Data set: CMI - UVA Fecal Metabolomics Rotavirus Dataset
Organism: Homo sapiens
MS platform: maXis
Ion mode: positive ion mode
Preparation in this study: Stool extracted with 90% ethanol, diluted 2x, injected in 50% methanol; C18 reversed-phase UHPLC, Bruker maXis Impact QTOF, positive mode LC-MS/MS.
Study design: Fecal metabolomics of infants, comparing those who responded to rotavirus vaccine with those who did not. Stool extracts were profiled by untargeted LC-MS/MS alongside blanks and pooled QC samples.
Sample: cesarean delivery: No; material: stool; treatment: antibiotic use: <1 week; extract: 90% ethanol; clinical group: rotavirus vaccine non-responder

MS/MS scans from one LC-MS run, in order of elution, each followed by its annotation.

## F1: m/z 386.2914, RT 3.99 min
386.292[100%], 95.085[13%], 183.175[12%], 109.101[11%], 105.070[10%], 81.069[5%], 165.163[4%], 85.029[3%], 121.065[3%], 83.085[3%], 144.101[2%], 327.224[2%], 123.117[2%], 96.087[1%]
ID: Fragments: 183.175 C12H23O+, 95.085 C7H11+. Composition C21H40NO5+; not identified further.

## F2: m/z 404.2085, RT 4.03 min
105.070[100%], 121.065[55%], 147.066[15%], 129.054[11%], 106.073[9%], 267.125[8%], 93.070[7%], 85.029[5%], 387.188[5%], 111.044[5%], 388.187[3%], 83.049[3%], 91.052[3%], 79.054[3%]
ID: Peaks explained: 129.054 C6H9O3+, 121.065 C8H9O+, 105.070 C8H9+. Ion C22H30NO6+, likely [M+NH4]+ of C22H26O6; structure open.
Ranked candidates for C22H26O6 [M+NH4]+: Cc1ccc(C2OC3COC(c4ccc(C)cc4)OC3C(C(O)CO)O2)cc1: 0.47; Cc1ccc(C2OCC(C(O)C(O)C3COC(c4ccc(C)cc4)O3)O2)cc1: 0.09; Cc1ccccc1C1OC2COC(c3ccccc3C)OC2C(C(O)CO)O1: 0.04; Cc1ccc(C2OCC(C3OC(c4ccc(C)cc4)OC3C(O)CO)O2)cc1: 0.03; something else: 0.37

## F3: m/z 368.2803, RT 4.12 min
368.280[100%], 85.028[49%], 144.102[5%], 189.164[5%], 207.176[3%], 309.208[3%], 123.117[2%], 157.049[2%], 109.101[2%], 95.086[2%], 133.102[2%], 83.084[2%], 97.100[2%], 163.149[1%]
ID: Fragments: 207.176 C14H23O+, 189.164 C14H21+, 157.049 C7H9O4+, 144.102 C7H14NO2+, 123.117 C9H15+, 85.028 C4H5O2+. acylcarnitine; CAR 14:2; C21H37NO4; [M+H]+.

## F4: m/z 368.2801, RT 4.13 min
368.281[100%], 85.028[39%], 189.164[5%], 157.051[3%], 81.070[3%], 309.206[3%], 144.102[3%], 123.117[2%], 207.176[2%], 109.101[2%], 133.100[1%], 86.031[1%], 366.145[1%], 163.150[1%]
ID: Fragment formulas: 309.206 C18H29O4+, 189.164 C14H21+, 85.028 C4H5O2+, 81.070 C6H9+. Level 3: CAR 14:2 | C21H37NO4 | [M+H]+.

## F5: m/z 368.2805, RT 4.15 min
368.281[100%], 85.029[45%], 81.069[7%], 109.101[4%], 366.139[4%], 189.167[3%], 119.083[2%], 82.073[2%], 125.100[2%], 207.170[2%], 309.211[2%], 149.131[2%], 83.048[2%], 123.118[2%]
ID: Fragments: 109.101 C8H13+, 85.029 C4H5O2+. Composition C21H38NO4+; not identified further. Class: Fatty Acyls.

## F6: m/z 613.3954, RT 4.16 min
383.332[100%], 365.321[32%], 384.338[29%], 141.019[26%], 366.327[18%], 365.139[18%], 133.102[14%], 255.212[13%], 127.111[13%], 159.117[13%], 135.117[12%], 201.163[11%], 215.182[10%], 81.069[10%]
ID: Assigned ions: 383.332 C27H43O+, 159.117 C12H15+, 141.019 C6H5O4+, 135.117 C10H15+, 133.102 C10H13+, 127.111 C8H15O+. Ion C33H57O10+, likely [M+H]+ of C33H56O10; structure open. Class: Steroids and steroid derivatives.

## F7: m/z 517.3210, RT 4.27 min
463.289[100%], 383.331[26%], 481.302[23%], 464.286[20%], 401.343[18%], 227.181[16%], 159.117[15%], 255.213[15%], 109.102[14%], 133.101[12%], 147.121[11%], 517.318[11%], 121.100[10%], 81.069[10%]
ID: Main product ions: 463.289 C27H43O4S+, 227.181 C17H23+, 159.117 C12H15+, 109.102 C8H13+. Composition C27H49O7S+; not identified further. Class: Steroids and steroid derivatives.

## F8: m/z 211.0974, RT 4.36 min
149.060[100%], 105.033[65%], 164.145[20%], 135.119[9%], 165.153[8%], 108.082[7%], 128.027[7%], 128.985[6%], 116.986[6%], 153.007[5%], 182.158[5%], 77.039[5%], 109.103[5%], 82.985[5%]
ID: Ion C11H15O4+, likely [M+H]+ of C11H14O4; structure open. Class: Benzene and substituted derivatives.
Ranked candidates for C11H14O4 [M+H]+: 2-(2-Hydroxyethoxy)ethyl benzoate, O=C(OCCOCCO)c1ccccc1: 0.38; 2-(methoxymethoxy)ethyl benzoate, COCOCCOC(=O)c1ccccc1: 0.19; something else: 0.43

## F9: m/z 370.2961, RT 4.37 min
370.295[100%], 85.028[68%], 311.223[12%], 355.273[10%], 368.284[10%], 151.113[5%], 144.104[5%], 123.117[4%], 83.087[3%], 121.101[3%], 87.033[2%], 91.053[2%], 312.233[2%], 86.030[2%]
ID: Peaks explained: 311.223 C18H31O4+, 151.113 C10H15O+, 85.028 C4H5O2+. Composition C21H40NO4+; not identified further.

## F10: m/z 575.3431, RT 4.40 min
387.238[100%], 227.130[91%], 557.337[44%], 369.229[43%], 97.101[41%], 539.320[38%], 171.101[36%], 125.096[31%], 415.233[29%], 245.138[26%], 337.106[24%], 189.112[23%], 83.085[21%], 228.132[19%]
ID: Fragment formulas: 387.238 C20H35O7+, 369.229 C20H33O6+. Ion C29H51O11+, likely [M+H]+ of C29H50O11; structure open. Class: Glycerolipids.

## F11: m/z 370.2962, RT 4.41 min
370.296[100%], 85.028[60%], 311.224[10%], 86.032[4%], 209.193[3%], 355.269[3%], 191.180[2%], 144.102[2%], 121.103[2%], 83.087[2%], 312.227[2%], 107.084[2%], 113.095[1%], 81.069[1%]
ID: CAR 14:1, C21H39NO4, [M+H]+; acylcarnitine by its class-specific fragments.

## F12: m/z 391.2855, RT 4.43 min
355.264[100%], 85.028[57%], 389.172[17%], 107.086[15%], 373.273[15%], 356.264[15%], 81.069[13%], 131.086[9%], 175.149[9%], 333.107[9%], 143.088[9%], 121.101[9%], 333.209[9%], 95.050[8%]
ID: Fragment formulas: 373.273 C24H37O3+, 355.264 C24H35O2+, 107.086 C8H11+, 85.028 C4H5O2+. Composition C24H39O4+; not identified further.

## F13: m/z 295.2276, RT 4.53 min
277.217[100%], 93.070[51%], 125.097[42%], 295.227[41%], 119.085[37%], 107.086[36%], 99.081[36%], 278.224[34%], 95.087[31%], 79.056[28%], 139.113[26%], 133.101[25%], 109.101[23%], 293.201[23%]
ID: Assigned ions: 277.217 C18H29O2+, 125.097 C8H13O+, 119.085 C9H11+, 107.086 C8H11+, 99.081 C6H11O+, 93.070 C7H9+. Composition C18H31O3+; not identified further.

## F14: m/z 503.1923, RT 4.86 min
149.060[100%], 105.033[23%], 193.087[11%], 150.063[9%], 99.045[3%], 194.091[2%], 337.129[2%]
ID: Fragment formulas: 193.087 C11H13O3+, 149.060 C9H9O2+, 105.033 C7H5O+. Composition C26H31O10+; not identified further. Class: Benzene and substituted derivatives.

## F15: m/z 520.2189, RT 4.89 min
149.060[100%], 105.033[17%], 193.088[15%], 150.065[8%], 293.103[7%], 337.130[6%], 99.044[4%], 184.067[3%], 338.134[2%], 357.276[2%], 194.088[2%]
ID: Assigned ions: 149.060 C9H9O2+, 105.033 C7H5O+. Ion C26H34NO10+, likely [M+NH4]+ of C26H30O10; structure open. Class: Benzene and substituted derivatives.
Ranked candidates for C26H30O10 [M+NH4]+: O=C(CCC(=O)OCCOCCOC(=O)c1ccccc1)OCCOCCOC(=O)c1ccccc1 (in silico): 0.23; something else: 0.77

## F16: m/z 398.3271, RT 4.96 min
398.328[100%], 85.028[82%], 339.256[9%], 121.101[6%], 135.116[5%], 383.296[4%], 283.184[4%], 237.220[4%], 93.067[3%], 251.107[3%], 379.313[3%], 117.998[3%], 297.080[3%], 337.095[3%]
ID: Fragments: 135.116 C10H15+, 121.101 C9H13+, 85.028 C4H5O2+. Composition C23H44NO4+; not identified further. Class: Fatty Acyls.

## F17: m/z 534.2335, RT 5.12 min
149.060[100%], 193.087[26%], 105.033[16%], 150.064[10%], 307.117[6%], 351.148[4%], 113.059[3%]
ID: Ion C27H36NO10+, likely [M+NH4]+ of C27H32O10; structure open. Class: Benzene and substituted derivatives.
Ranked candidates for C27H32O10 [M+NH4]+: O=C(CCCC(=O)OCCOCCOC(=O)c1ccccc1)OCCOCCOC(=O)c1ccccc1 (in silico): 0.20; something else: 0.80

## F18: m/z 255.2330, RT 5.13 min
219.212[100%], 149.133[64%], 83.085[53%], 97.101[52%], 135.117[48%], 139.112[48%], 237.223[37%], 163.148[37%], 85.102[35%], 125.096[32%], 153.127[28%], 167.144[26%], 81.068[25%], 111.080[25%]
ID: Fragment formulas: 219.212 C16H27+, 97.101 C7H13+, 83.085 C6H11+. Composition C16H31O2+; not identified further.

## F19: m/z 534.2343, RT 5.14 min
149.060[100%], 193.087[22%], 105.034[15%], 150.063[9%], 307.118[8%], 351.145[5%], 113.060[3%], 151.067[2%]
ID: Assigned ions: 351.145 C18H23O7+, 307.118 C16H19O6+, 193.087 C11H13O3+, 149.060 C9H9O2+, 105.034 C7H5O+. Ion C27H36NO10+, likely [M+NH4]+ of C27H32O10; structure open. Class: Benzene and substituted derivatives.
Ranked candidates for C27H32O10 [M+NH4]+: O=C(CCCC(=O)OCCOCCOC(=O)c1ccccc1)OCCOCCOC(=O)c1ccccc1 (in silico): 0.20; something else: 0.80

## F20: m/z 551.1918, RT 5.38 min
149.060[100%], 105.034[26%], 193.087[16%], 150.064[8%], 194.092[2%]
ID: Assigned ions: 193.087 C11H13O3+, 149.060 C9H9O2+, 105.034 C7H5O+. Composition C30H31O10+; not identified further. Class: Benzene and substituted derivatives.

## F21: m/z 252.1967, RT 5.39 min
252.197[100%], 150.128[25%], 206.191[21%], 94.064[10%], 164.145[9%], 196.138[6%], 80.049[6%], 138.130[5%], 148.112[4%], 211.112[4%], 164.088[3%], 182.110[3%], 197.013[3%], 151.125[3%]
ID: Peaks explained: 206.191 C14H24N+, 150.128 C10H16N+, 148.112 C10H14N+, 94.064 C6H8N+, 80.049 C5H6N+. Composition C15H26NO2+; not identified further. Class: Carboxylic acids and derivatives.

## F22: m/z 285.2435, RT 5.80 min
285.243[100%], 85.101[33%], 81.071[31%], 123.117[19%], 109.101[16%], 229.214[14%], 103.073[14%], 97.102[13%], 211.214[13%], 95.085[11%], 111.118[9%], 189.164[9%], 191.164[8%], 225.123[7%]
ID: Assigned ions: 123.117 C9H15+, 85.101 C6H13+, 81.071 C6H9+. Composition C17H33O3+; not identified further.

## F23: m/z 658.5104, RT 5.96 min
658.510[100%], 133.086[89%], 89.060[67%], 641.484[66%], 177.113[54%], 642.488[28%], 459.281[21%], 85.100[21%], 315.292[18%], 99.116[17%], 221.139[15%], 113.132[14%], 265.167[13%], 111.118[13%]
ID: Fragments: 133.086 C6H13O3+, 89.060 C4H9O2+. Composition C33H72NO11+; not identified further. Class: Organooxygen compounds.

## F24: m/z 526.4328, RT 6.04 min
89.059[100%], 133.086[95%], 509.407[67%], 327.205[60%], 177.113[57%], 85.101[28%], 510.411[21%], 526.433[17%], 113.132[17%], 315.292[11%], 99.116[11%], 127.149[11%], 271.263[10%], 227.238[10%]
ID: Fragments: 509.407 C27H57O8+, 113.132 C8H17+, 85.101 C6H13+. Ion C27H60NO8+, likely [M+NH4]+ of C27H56O8; structure open.
Ranked candidates for C27H56O8 [M+NH4]+: CCCCCCCCCCCCCOCCOCCOCCOCCOCCOCCOCCO: 0.30; CC(C)CCCCCCCCCCOCCOCCOCCOCCOCCOCCOCCO: 0.16; something else: 0.54

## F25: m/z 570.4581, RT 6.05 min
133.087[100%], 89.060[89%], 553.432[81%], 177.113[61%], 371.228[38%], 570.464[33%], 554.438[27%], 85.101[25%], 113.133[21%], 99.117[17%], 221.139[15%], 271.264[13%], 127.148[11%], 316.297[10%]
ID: Assigned ions: 553.432 C29H61O9+, 371.228 C16H35O9+, 177.113 C8H17O4+, 133.087 C6H13O3+, 89.060 C4H9O2+, 85.101 C6H13+. Ion C29H64NO9+, likely [M+NH4]+ of C29H60O9; structure open. Class: Organooxygen compounds.
Ranked candidates for C29H60O9 [M+NH4]+: CCCCCCCCCCCCCOCCOCCOCCOCCOCCOCCOCCOCCO: 0.33; CC(C)CCCCCCCCCCOCCOCCOCCOCCOCCOCCOCCOCCO: 0.07; something else: 0.60

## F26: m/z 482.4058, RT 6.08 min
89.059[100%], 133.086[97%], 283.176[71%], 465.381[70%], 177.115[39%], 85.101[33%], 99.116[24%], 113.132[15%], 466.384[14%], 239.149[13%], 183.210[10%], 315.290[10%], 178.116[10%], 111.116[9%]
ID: Main product ions: 465.381 C25H53O7+, 283.176 C12H27O7+, 85.101 C6H13+. Composition C25H56NO7+; not identified further. Class: Organooxygen compounds.

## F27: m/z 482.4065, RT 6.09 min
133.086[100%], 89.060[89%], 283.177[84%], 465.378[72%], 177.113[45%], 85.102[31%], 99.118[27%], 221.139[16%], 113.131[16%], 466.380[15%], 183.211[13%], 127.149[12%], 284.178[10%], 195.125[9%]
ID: Fragments: 465.378 C25H53O7+, 283.177 C12H27O7+, 183.211 C13H27+, 127.149 C9H19+, 85.102 C6H13+. Ion C25H56NO7+, likely [M+NH4]+ of C25H52O7; structure open.
Ranked candidates for C25H52O7 [M+NH4]+: CCCCCCCCCCCCCOCCOCCOCCOCCOCCOCCO: 0.30; CC(C)CCCCCCCCCCOCCOCCOCCOCCOCCOCCO: 0.09; something else: 0.61

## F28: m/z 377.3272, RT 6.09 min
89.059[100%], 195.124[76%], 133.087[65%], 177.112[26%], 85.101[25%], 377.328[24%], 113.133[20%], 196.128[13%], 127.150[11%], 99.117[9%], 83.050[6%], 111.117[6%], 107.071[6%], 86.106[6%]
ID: Ion C21H45O5+, likely [M+H]+ of C21H44O5; structure open. Class: Organooxygen compounds.
Ranked candidates for C21H44O5 [M+H]+: 2-[2-[2-(2-tridecoxyethoxy)ethoxy]ethoxy]ethanol, CCCCCCCCCCCCCOCCOCCOCCOCCO: 0.43; 2-[2-[2-[2-(11-methyldodecoxy)ethoxy]ethoxy]ethoxy]ethanol, CC(C)CCCCCCCCCCOCCOCCOCCOCCO: 0.05; something else: 0.52

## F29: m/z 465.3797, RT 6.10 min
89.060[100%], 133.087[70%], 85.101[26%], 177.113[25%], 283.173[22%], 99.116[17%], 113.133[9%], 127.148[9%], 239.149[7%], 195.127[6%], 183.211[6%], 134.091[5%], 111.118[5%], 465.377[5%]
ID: Main product ions: 113.133 C8H17+, 99.116 C7H15+, 85.101 C6H13+. Ion C25H53O7+, likely [M+H]+ of C25H52O7; structure open.
Ranked candidates for C25H52O7 [M+H]+: CCCCCCCCCCCCCOCCOCCOCCOCCOCCOCCO: 0.30; CC(C)CCCCCCCCCCOCCOCCOCCOCCOCCOCCO: 0.05; something else: 0.65

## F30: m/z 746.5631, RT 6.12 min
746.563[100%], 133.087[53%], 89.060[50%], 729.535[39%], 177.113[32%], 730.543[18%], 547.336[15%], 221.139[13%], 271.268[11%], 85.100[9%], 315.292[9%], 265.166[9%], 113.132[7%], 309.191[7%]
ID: Main product ions: 729.535 C37H77O13+, 133.087 C6H13O3+, 89.060 C4H9O2+. Ion C37H80NO13+, likely [M+NH4]+ of C37H76O13; structure open. Class: Organooxygen compounds.
Ranked candidates for C37H76O13 [M+NH4]+: CCCCCCCCCCCCCOCCOCCOCCOCCOCCOCCOCCOCCOCCOCCOCCOCCO: 0.34; CC(C)CCCCCCCCCCOCCOCCOCCOCCOCCOCCOCCOCCOCCOCCOCCOCCO: 0.06; something else: 0.60

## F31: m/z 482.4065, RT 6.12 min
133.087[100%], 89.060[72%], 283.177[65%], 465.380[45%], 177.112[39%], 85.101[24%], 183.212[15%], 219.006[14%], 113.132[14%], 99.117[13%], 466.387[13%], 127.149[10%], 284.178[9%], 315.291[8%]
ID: Fragments: 465.380 C25H53O7+, 183.212 C13H27+, 85.101 C6H13+. Ion C25H56NO7+, likely [M+NH4]+ of C25H52O7; structure open. Class: Organooxygen compounds.
Ranked candidates for C25H52O7 [M+NH4]+: CCCCCCCCCCCCCOCCOCCOCCOCCOCCOCCO: 0.30; CC(C)CCCCCCCCCCOCCOCCOCCOCCOCCOCCO: 0.09; something else: 0.61

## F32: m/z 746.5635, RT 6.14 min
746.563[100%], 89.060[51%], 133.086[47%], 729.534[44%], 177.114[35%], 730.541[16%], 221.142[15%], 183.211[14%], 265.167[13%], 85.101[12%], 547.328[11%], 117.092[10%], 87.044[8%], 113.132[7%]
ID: Fragments: 729.534 C37H77O13+, 183.211 C13H27+, 133.086 C6H13O3+, 89.060 C4H9O2+. Composition C37H80NO13+; not identified further. Class: Organooxygen compounds.

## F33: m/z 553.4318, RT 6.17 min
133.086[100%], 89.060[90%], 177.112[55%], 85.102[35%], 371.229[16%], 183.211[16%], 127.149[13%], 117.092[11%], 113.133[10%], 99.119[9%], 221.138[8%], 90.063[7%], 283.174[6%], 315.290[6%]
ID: Main product ions: 371.229 C16H35O9+, 183.211 C13H27+, 177.112 C8H17O4+, 133.086 C6H13O3+, 89.060 C4H9O2+, 85.102 C6H13+. Ion C29H61O9+, likely [M+H]+ of C29H60O9; structure open.
Ranked candidates for C29H60O9 [M+H]+: CCCCCCCCCCCCCOCCOCCOCCOCCOCCOCCOCCOCCO: 0.36; CC(C)CCCCCCCCCCOCCOCCOCCOCCOCCOCCOCCOCCO: 0.05; something else: 0.59
